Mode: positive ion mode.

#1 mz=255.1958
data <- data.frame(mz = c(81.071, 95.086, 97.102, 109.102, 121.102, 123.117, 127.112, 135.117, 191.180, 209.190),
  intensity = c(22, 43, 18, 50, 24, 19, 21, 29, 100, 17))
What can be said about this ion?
Composition C15H27O3+; not identified further. Estimated probability 0.99. It comes off at 993 s.
Peak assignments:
  209.190 C14H25O+ loss of CH2O2
  191.180 C14H23+ loss of CH2O2 + H2O
  135.117 C10H15+ loss of C5H12O3
  127.112 C8H15O+ loss of C7H12O2
  123.117 C9H15+ loss of C6H12O3
  121.102 C9H13+ loss of C6H14O3
  109.102 C8H13+ loss of C7H14O3
  97.102 C7H13+ loss of C8H14O3
  95.086 C7H11+ loss of C8H16O3
  81.071 C6H9+ loss of C9H18O3

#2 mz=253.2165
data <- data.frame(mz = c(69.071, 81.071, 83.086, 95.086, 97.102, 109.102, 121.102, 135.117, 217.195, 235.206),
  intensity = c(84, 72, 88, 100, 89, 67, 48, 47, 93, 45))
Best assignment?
Composition C16H29O2+; not identified further. Class: Fatty Acyls. Estimated probability 1.00. It comes off at 993 s.
Peak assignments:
  235.206 C16H27O+ loss of H2O
  217.195 C16H25+ loss of 2 H2O
  135.117 C10H15+ loss of C6H14O2
  121.102 C9H13+ loss of C7H16O2
  109.102 C8H13+ loss of C8H16O2
  97.102 C7H13+ loss of C9H16O2
  95.086 C7H11+ loss of C9H18O2
  83.086 C6H11+ loss of C10H18O2
  81.071 C6H9+ loss of C10H20O2
  69.071 C5H9+ loss of C11H20O2

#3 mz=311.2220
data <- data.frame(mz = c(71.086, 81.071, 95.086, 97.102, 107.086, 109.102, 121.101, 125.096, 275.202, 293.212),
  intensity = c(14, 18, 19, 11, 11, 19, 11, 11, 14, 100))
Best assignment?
Composition C18H31O4+; not identified further. Estimated probability 1.00. It comes off at 993 s.
Peak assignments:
  293.212 C18H29O3+ loss of H2O
  275.202 C18H27O2+ loss of 2 H2O
  125.096 C8H13O+ loss of C10H18O3
  121.101 C9H13+ loss of C9H18O4
  109.102 C8H13+
  107.086 C8H11+
  97.102 C7H13+
  95.086 C7H11+
  81.071 C6H9+
  71.086 C5H11+

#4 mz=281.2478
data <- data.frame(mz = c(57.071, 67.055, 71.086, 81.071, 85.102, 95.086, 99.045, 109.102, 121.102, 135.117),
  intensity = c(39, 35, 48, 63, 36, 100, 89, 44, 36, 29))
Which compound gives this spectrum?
Composition C18H33O2+; not identified further. Estimated probability 1.00. It comes off at 994 s.
Peak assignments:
  135.117 C10H15+ loss of C8H18O2
  121.102 C9H13+ loss of C9H20O2
  109.102 C8H13+ loss of C10H20O2
  99.045 C5H7O2+ loss of C13H26
  95.086 C7H11+ loss of C11H22O2
  85.102 C6H13+ loss of C12H20O2
  81.071 C6H9+
  71.086 C5H11+
  67.055 C5H7+
  57.071 C4H9+
Structure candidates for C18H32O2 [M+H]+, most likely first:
  6% octadec-9-ene-2,5-dione, CCCCCCCCC=CCCCC(=O)CCC(C)=O
  94% not listed

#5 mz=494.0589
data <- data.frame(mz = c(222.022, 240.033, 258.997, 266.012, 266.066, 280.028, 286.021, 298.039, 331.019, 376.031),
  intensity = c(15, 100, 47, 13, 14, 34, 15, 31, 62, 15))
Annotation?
No confident match or formula. It comes off at 995 s.

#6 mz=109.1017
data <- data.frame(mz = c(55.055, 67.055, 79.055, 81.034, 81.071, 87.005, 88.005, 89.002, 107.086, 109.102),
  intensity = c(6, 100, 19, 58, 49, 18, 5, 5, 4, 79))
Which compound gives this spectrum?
Composition C8H13+; not identified further. Estimated probability 0.97. It comes off at 995 s.
Peak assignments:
  109.102 precursor
  81.071 C6H9+ loss of C2H4
  79.055 C6H7+ loss of C2H6
  67.055 C5H7+ loss of C3H6
  55.055 C4H7+ loss of C4H6

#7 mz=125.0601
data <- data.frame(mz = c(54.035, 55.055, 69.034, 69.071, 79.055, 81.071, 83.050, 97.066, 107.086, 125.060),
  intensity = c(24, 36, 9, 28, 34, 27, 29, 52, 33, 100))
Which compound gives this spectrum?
Composition C7H9O2+; not identified further. Estimated probability 1.00. It comes off at 996 s.
Peak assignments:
  125.060 precursor
  97.066 C6H9O+ loss of CO
  83.050 C5H7O+ loss of C2H2O
  81.071 C6H9+ loss of CO2
  79.055 C6H7+ loss of CH2O2
  69.071 C5H9+ loss of C2O2
  69.034 C4H5O+ loss of C3H4O
  55.055 C4H7+ loss of C3H2O2

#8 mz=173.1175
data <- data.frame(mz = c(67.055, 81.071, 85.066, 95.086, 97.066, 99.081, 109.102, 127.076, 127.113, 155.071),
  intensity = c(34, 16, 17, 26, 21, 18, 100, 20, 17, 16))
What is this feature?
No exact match. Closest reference: FA 9:2 ([M+H]+ 155.1067), shifted by +18.0106 (+H2O). Ion formula C9H17O3+. The formula is firmer than the structure. It comes off at 996 s.
Peak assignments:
  127.113 C8H15O+ loss of CH2O2
  127.076 C7H11O2+ loss of C2H6O
  109.102 C8H13+ loss of CH2O2 + H2O
  99.081 C6H11O+ loss of C3H6O2
  97.066 C6H9O+ loss of C3H8O2
  95.086 C7H11+ loss of C2H6O3
  85.066 C5H9O+ loss of C4H8O2
  81.071 C6H9+ loss of C3H8O3
  67.055 C5H7+ loss of C4H10O3

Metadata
Sample origin: Mus musculus
Acquired on: Q-Exactive
Study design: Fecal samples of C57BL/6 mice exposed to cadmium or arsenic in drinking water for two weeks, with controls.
Medium: drinking water
Material: feces
Time: 2 weeks exposure
Method: nanoLC Q-Exactive positive DDA
Strain: C57BL/6
Title: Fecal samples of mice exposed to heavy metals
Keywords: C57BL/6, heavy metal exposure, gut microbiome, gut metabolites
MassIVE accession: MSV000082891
